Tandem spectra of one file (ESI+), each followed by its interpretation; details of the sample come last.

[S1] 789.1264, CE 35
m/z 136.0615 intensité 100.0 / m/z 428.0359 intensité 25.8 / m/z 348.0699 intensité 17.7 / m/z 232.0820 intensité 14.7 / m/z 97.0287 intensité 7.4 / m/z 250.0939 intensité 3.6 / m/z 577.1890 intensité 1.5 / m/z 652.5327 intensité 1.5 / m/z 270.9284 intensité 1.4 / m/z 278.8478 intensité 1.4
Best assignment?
Not annotated. Elutes at 7.5 min.

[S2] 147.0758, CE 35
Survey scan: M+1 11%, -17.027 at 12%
m/z 130.0497 intensité 100.0 (C5H8NO3+ loss of NH3) / m/z 84.0448 intensité 74.9 (C4H6NO+ loss of CH5NO2) / m/z 101.0712 intensité 8.1 (C4H9N2O+ loss of CH2O2) / m/z 147.0760 intensité 7.8 (C5H11N2O3+ precursor) / m/z 102.0549 intensité 2.9 (C4H8NO2+ loss of CH3NO) / m/z 130.0868 intensité 1.7 / m/z 130.0070 intensité 1.5 / m/z 84.0228 intensité 1.1
Which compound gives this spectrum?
[M+H]+ of Glutamine (C5H10N2O3); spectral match. O=C(O)C(N)CCC(=N)O. Elutes at 7.5 min.

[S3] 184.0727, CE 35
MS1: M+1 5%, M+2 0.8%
m/z 184.0729 intensité 100.0 (C5H15NO4P+ precursor) / m/z 86.0967 intensité 37.5 (C5H12N+ loss of H3PO4) / m/z 124.9996 intensité 33.6 (C2H6O4P+ loss of C3H9N) / m/z 60.0814 intensité 4.7 (C3H10N+) / m/z 98.9845 intensité 1.2 / m/z 104.1071 intensité 1.2 / m/z 86.0761 intensité 0.8 / m/z 71.0734 intensité 0.7
What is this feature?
Ion formula C5H15NO4P+; adduct and structure open. Confidence 1.00. Elutes at 7.7 min.

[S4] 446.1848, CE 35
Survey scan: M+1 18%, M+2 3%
m/z 146.0808 intensité 100.0 (C6H12NO3+) / m/z 266.1227 intensité 94.2 (C10H20NO7+) / m/z 248.1123 intensité 68.3 (C10H18NO6+) / m/z 230.1017 intensité 39.6 (C10H16NO5+) / m/z 188.0913 intensité 32.0 (C8H14NO4+) / m/z 200.0912 intensité 22.6 (C9H14NO4+) / m/z 104.0707 intensité 20.4 (C4H10NO2+) / m/z 91.0393 intensité 18.9 (C3H7O3+) / m/z 128.0704 intensité 16.2 (C6H10NO2+) / m/z 85.0287 intensité 15.7 (C4H5O2+)
What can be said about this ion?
C16H32NO13+; most likely C16H31NO13 as [M+H]+. No structure assigned. Class: Organooxygen compounds. Confidence 0.99. Elutes at 7.7 min.

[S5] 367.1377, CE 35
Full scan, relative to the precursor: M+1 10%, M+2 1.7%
m/z 184.0729 intensité 100.0 (C5H15NO4P+) / m/z 104.1071 intensité 17.0 (C5H14NO+) / m/z 86.0968 intensité 4.0 / m/z 124.9996 intensité 2.0 / m/z 184.1379 intensité 1.4 / m/z 184.0389 intensité 1.1 / m/z 198.0887 intensité 1.1 / m/z 184.0997 intensité 1.0
Identity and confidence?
Ion formula C10H29N2O8P2+; adduct and structure open. This ion alone may not settle the call. Confidence 0.98. Elutes at 7.8 min.

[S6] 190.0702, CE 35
m/z 130.0497 intensité 100.0 (C5H8NO3+ loss of C2H4O2) / m/z 84.0448 intensité 25.6 (C4H6NO+) / m/z 116.0707 intensité 21.4 / m/z 148.0602 intensité 20.2 (C5H10NO4+ loss of C2H2O) / m/z 102.0551 intensité 17.0 (C4H8NO2+ loss of C3H4O3) / m/z 127.0865 intensité 7.4 / m/z 98.0602 intensité 7.0 / m/z 144.0653 intensité 4.9 (C6H10NO3+ loss of CH2O2) / m/z 173.0919 intensité 4.5 / m/z 85.0482 intensité 3.3
Identity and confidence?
Level 2: N-acetyl-dl-glutamic acid | C7H11NO5 | [M+H]+ | C(CC(=O)O)C(NC(C)=O)C(=O)O. Elutes at 7.9 min.

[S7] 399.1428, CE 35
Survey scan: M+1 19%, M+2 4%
m/z 250.0928 intensité 100.0 (C10H12N5O3+) / m/z 136.0615 intensité 98.8 / m/z 97.0286 intensité 67.4 (C5H5O2+) / m/z 184.0730 intensité 62.6 / m/z 102.0551 intensité 38.3 (C4H8NO2+) / m/z 145.0314 intensité 4.1 (C6H9O2S+) / m/z 74.0604 intensité 3.8 (C3H8NO+) / m/z 86.0968 intensité 3.5 / m/z 298.0972 intensité 2.9 (C11H16N5O3S+) / m/z 163.0418 intensité 2.7 (C6H11O3S+)
What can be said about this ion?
[M+H]+ of S-adenosyl-L-methionine (C15H22N6O5S); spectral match. C[S+](CCC(N)C(=O)[O-])CC1OC(n2cnc3c(N)ncnc32)C(O)C1O. Elutes at 8.0 min.

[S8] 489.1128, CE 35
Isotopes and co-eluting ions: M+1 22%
m/z 264.0388 intensité 100.0 / m/z 184.0729 intensité 99.5 / m/z 226.0818 intensité 4.4 (C9H12N3O4+) / m/z 112.0504 intensité 2.9 (C4H6N3O+) / m/z 280.0937 intensité 2.8 / m/z 360.0578 intensité 2.6 / m/z 246.0283 intensité 2.2 / m/z 104.1068 intensité 2.1 (C5H14NO+ choline) / m/z 86.0966 intensité 2.0 (C5H12N+) / m/z 184.0041 intensité 1.6
Identity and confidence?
[M+H]+, C14H26N4O11P2, C[N+](C)(C)CCOP(=O)(O)OP(=O)([O-])OCC1OC(n2ccc(N)nc2=O)C(O)C1O, Citicoline [level 2]. Elutes at 8.1 min.

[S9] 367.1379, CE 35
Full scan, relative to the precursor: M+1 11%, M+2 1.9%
m/z 184.0730 intensité 100.0 (C5H15NO4P+) / m/z 104.1071 intensité 17.2 (C5H14NO+) / m/z 86.0968 intensité 3.7 / m/z 124.9994 intensité 1.9 / m/z 212.0946 intensité 1.7 / m/z 184.1412 intensité 1.5 / m/z 198.0886 intensité 1.1
What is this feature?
Ion formula C10H29N2O8P2+; adduct and structure open. This ion alone may not settle the call. Confidence 0.96. Elutes at 8.2 min.

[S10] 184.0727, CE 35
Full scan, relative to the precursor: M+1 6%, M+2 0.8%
m/z 184.0730 intensité 100.0 (C5H15NO4P+ precursor) / m/z 86.0968 intensité 34.0 (C5H12N+ loss of H3PO4) / m/z 124.9997 intensité 29.6 (C2H6O4P+ loss of C3H9N) / m/z 60.0814 intensité 4.6 (C3H10N+) / m/z 98.9843 intensité 1.1 / m/z 104.1072 intensité 1.1 / m/z 86.0761 intensité 1.0 / m/z 71.0737 intensité 0.7 / m/z 86.1199 intensité 0.7
What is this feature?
Ion formula C5H15NO4P+; adduct and structure open. Confidence 1.00. Elutes at 8.2 min.

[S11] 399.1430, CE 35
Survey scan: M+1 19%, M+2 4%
m/z 250.0928 intensité 100.0 (C10H12N5O3+) / m/z 136.0615 intensité 100.0 / m/z 97.0286 intensité 70.3 (C5H5O2+) / m/z 102.0551 intensité 40.9 (C4H8NO2+) / m/z 145.0316 intensité 5.8 (C6H9O2S+) / m/z 74.0606 intensité 4.1 (C3H8NO+) / m/z 298.0959 intensité 4.0 (C11H16N5O3S+) / m/z 56.0501 intensité 2.8 (C3H6N+) / m/z 163.0419 intensité 2.4 (C6H11O3S+) / m/z 74.0242 intensité 2.2 (C2H4NO2+)
What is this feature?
Neutral formula C15H22N6O5S ([M+H]+); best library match S-adenosyl-L-methionine, SMILES C[S+](CCC(N)C(=O)[O-])CC1OC(n2cnc3c(N)ncnc32)C(O)C1O. Compound class: Nucleosides, nucleotides, and analogues / 5-deoxyribonucleosides. Elutes at 8.4 min.

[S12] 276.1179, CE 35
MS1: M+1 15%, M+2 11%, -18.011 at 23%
m/z 130.0497 intensité 100.0 (C5H8NO3+) / m/z 84.0448 intensité 31.6 (C4H6NO+) / m/z 147.0761 intensité 26.5 (C5H11N2O3+) / m/z 101.0712 intensité 8.5 (C4H9N2O+) / m/z 234.1850 intensité 5.9 / m/z 241.0815 intensité 4.4 (C10H13N2O5+ loss of H2O + NH3) / m/z 102.0552 intensité 4.4 (C4H8NO2+) / m/z 168.0651 intensité 4.4 (C8H10NO3+) / m/z 196.0598 intensité 4.3 (C9H10NO4+ loss of CH8N2O2) / m/z 213.0858 intensité 3.3
Best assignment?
Ion formula C10H18N3O6+; adduct and structure open. Confidence 1.00. Elutes at 8.4 min.

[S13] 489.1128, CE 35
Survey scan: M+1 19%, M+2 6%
m/z 264.0390 intensité 100.0 / m/z 184.0730 intensité 98.2 (C5H15NO4P+ phosphocholine head group) / m/z 226.0825 intensité 5.1 / m/z 280.0937 intensité 3.8 / m/z 112.0507 intensité 2.8 (C4H6N3O+) / m/z 246.0291 intensité 2.5 / m/z 360.0603 intensité 2.2 / m/z 104.1071 intensité 1.5 (C5H14NO+ choline) / m/z 378.0702 intensité 1.5 / m/z 97.0287 intensité 1.4 (C5H5O2+)
What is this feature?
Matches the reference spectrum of Citicoline. Formula C14H26N4O11P2, ion [M+H]+, structure C[N+](C)(C)CCOP(=O)(O)OP(=O)([O-])OCC1OC(n2ccc(N)nc2=O)C(O)C1O. Compound class: Nucleosides, nucleotides, and analogues > Pyrimidine nucleotides. Elutes at 8.5 min.

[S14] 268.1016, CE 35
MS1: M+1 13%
m/z 106.0500 intensité 100.0 (C3H8NO3+) / m/z 60.0451 intensité 24.5 (C2H6NO+) / m/z 85.0288 intensité 23.0 (C4H5O2+) / m/z 136.0620 intensité 11.0 / m/z 127.0385 intensité 9.3 (C6H7O3+) / m/z 88.0398 intensité 8.4 (C3H6NO2+) / m/z 97.0288 intensité 5.8 (C5H5O2+) / m/z 264.1721 intensité 4.6 / m/z 68.9046 intensité 4.2 / m/z 74.9103 intensité 4.1
Annotation?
C9H18NO8+; most likely C9H17NO8 as [M+H]+. No structure assigned. Confidence 0.98. Elutes at 8.7 min.
Chance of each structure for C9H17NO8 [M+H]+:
O-(alpha-mannosyl)-serine, NC(COC1OC(CO)C(O)C(O)C1O)C(=O)O 15%
O=C(O)C(CO)NC1OC(CO)C(O)C(O)C1O 15%
not listed 70%

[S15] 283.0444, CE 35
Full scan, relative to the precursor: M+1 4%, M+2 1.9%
m/z 142.0261 intensité 100.0 (C2H9NO4P+) / m/z 142.0706 intensité 1.5 / m/z 142.0030 intensité 1.2 / m/z 141.9767 intensité 1.2
What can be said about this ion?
Ion formula C4H17N2O8P2+; adduct and structure open. Confidence 0.93. Elutes at 8.9 min.

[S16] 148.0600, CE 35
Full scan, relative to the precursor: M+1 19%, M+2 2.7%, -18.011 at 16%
m/z 84.0447 intensité 100.0 (C4H6NO+ loss of CH2O2 + H2O) / m/z 102.0551 intensité 41.4 (C4H8NO2+ loss of CH2O2) / m/z 130.0496 intensité 41.4 (C5H8NO3+ loss of H2O) / m/z 148.0600 intensité 14.1 (C5H10NO4+ precursor) / m/z 131.0531 intensité 11.0 / m/z 85.0480 intensité 7.5 / m/z 102.0286 intensité 1.9 / m/z 85.0293 intensité 1.6 (C4H5O2+ loss of CH5NO2) / m/z 84.0650 intensité 1.5 / m/z 74.0602 intensité 1.4
What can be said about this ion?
[M+H]+, C5H9NO4, NC(CCC(=O)O)C(=O)O, glutamic acid [level 2]. Elutes at 9.2 min.

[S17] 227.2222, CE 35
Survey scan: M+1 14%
m/z 84.0812 intensité 100.0 (C5H10N+) / m/z 127.1229 intensité 54.7 (C7H15N2+) / m/z 139.1228 intensité 38.5 (C8H15N2+ loss of C4H12N2) / m/z 143.1542 intensité 22.7 (C8H19N2+ loss of C4H8N2) / m/z 82.0655 intensité 18.9 (C5H8N+) / m/z 96.0809 intensité 18.1 (C6H10N+) / m/z 227.2224 intensité 11.2 (C12H27N4+ precursor) / m/z 141.1382 intensité 7.2 (C8H17N2+ loss of C4H10N2) / m/z 153.1382 intensité 6.2 (C9H17N2+ loss of C3H10N2) / m/z 58.0658 intensité 4.1 (C3H8N+)
Identity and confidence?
C12H27N4+; most likely C12H26N4 as [M+H]+. No structure assigned. Confidence 0.99. Elutes at 9.3 min.
Chance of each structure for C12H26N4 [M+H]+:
1,5,9,13-tetrazacyclohexadec-13-ene, C1=NCCCNCCCNCCCNCC1 28%
2-[4-(1,3-diazinan-2-yl)butyl]-1,3-diazinane, C1CNC(CCCCC2NCCCN2)NC1 6%
1,4,8,11-tetrazabicyclo[6.6.2]hexadecane, C1CNCCN2CCCNCCN(C1)CC2 5%
1-[4-(1,3-diazinan-2-yl)butyl]-1,3-diazinane, C1CNC(CCCCN2CCCNC2)NC1 3%
not listed 58%

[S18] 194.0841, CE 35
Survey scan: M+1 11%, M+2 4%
m/z 194.0842 intensité 100.0 (C7H16NO3S+ precursor) / m/z 72.0813 intensité 51.0 (C4H10N+) / m/z 123.0110 intensité 28.7 (C3H7O3S+ loss of C4H9N) / m/z 147.0800 intensité 19.8 / m/z 135.0438 intensité 7.9 / m/z 141.0214 intensité 7.3 / m/z 176.9607 intensité 6.4 / m/z 148.0335 intensité 4.6 / m/z 71.0733 intensité 4.5 / m/z 148.0223 intensité 4.0
Identity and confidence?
Ion formula C7H16NO3S+; adduct and structure open. This ion alone may not settle the call. Confidence 0.95. Elutes at 9.3 min.

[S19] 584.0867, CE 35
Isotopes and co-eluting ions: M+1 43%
m/z 97.0287 intensité 100.0 (C5H5O2+) / m/z 227.0658 intensité 3.2 (C9H11N2O5+) / m/z 113.0349 intensité 2.7 (C4H5N2O2+) / m/z 176.9945 intensité 2.5 (C5H6O5P+) / m/z 97.0037 intensité 2.0 / m/z 209.0554 intensité 1.9 (C9H9N2O4+) / m/z 178.9505 intensité 1.3
What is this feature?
Level 2: Uridine diphosphate glucose | C15H24N2O17P2 | [M+NH4]+ | O=c1nc(O)ccn1C1OC(COP(=O)(O)OP(=O)(O)OC2OC(CO)C(O)C(O)C2O)C(O)C1O Regioisomers cannot be ruled out by MS2. Belongs to Pyrimidine nucleotides. Elutes at 9.5 min.

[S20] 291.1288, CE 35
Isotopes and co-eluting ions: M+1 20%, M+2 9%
m/z 116.0707 intensité 100.0 (C5H10NO2+) / m/z 70.0656 intensité 57.8 (C4H8N+) / m/z 176.0662 intensité 53.1 (C5H10N3O4+) / m/z 291.1295 intensité 39.9 (C10H19N4O6+ precursor) / m/z 159.0760 intensité 34.9 (C6H11N2O3+) / m/z 246.1091 intensité 23.0 (C9H16N3O5+ loss of CH3NO) / m/z 158.0928 intensité 22.0 (C6H12N3O2+) / m/z 115.0868 intensité 21.9 (C5H11N2O+) / m/z 158.0564 intensité 21.6 (C5H8N3O3+) / m/z 88.0398 intensité 20.2 (C3H6NO2+)
Annotation?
Best structure, with high confidence: Argininosuccinic acid, N=C(NCCCC(N)C(=O)O)NC(CC(=O)O)C(=O)O (C10H18N4O6, [M+H]+). Class: Carboxylic acids and derivatives. Confidence 0.97. Elutes at 9.5 min.
Chance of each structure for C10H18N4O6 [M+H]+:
Argininosuccinic acid, N=C(NCCCC(N)C(=O)O)NC(CC(=O)O)C(=O)O 97%
not listed 3%

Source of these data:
Species: Mus musculus
Mass spectrometer: Thermo Q Exactive Orbitrap
Preparation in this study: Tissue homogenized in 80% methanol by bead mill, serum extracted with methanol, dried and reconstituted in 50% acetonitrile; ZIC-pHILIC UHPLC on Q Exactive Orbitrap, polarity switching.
Time: embryonic day 10
Material: fetal brain
Genotype: wild type dam
Health: normal pregnancy (euglycemic)
Treatment: 13C-glucose infusion of dam for 3 hours
Dataset: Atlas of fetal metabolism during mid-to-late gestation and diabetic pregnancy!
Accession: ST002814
